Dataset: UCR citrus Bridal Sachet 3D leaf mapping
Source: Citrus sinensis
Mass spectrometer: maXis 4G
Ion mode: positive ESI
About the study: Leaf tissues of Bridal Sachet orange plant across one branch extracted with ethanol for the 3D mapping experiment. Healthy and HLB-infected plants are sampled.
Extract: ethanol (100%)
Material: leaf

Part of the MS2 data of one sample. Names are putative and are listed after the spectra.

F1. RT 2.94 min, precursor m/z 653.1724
85.0244 3
103.0342 2
127.0367 7
145.0471 5
223.1322 3
332.0542 12
333.0554 2
347.0783 100 C10H19O13+
348.0812 21
349.0844 2
F2. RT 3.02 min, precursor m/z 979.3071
175.0382 17 C10H7O3+
176.0413 3
207.0654 100 C11H11O4+
208.0695 12
303.0873 10 C16H15O6+
345.0999 4 C11H21O12+
351.1099 4 C10H23O13+
353.1249 4 C17H21O8+
369.1184 14 C17H21O9+
370.1262 4
F3. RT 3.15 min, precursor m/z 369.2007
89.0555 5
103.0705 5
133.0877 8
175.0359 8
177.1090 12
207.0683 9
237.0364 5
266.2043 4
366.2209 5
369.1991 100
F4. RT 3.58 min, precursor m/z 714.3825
136.0732 6
169.1328 22 C9H17N2O+
197.1308 12 C15H17+
294.1797 6 C15H24N3O3+
360.1883 7
518.2640 9
597.3170 6
696.3685 13 C35H50N7O8+ (loss of H2O)
697.3758 5
714.3823 100 C35H52N7O9+ (precursor)
F5. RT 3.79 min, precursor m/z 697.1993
127.0394 6 C6H7O3+
267.1184 5 C21H15+
333.0629 9 C9H17O13+
361.0556 17 C17H13O9+
376.0838 5
389.1239 21
391.1041 100
392.1048 24
694.4549 8
695.2084 6
F6. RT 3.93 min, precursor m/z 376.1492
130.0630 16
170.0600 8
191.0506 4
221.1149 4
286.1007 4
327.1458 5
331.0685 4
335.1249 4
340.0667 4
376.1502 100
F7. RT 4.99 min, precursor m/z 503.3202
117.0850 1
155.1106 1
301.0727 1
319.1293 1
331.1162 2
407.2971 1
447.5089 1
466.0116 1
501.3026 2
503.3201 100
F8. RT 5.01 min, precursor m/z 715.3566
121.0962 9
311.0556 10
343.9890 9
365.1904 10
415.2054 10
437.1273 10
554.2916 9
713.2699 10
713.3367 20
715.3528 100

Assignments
F1 (653.1724): Level 3: related to the [M+H]+ ion of Spinacetin 3-gentiobioside, COc1cc(-c2oc3cc(O)c(OC)c(O)c3c(=O)c2OC2OC(COC3OC(CO)C(O)C(O)C3O)C(O)C(O)C2O)ccc1O, with -H2O (-18.0106 Da). Ion formula C29H33O17+. Probably water lost: an anhydro form, or an in-source dehydration ion of the same compound; the site is not known. The link is tentative.
F2 (979.3071): Composition C45H55O24+; not identified further.
F3 (369.2007): No annotation.
F4 (714.3825): Likely formula C35H51N7O9 ([M+H]+, ion C35H52N7O9+).
Chance of each structure for C35H51N7O9 [M+H]+: 0.21 CC(C)C1NC(=O)C2CCCN2C(=O)C(C(C)C)NC(=O)C2CCCN2C(=O)C(C(C)O)NC(=O)CNC(=O)C(Cc2ccc(O)cc2)NC1=O (in silico); 0.79 none of these
F5 (697.1993): Likely formula C31H36O18 ([M+H]+, ion C31H37O18+).
Chance of each structure for C31H36O18 [M+H]+: 0.26 COc1cc(-c2oc3c(OC)c(O)c(OC)c(OC)c3c(=O)c2OC2OC(COC(=O)CC(C)(O)CC(=O)O)C(O)C(O)C2O)ccc1O; 0.74 none of these
F6 (376.1492): No annotation.
F7 (503.3202): No annotation.
F8 (715.3566): Unknown.
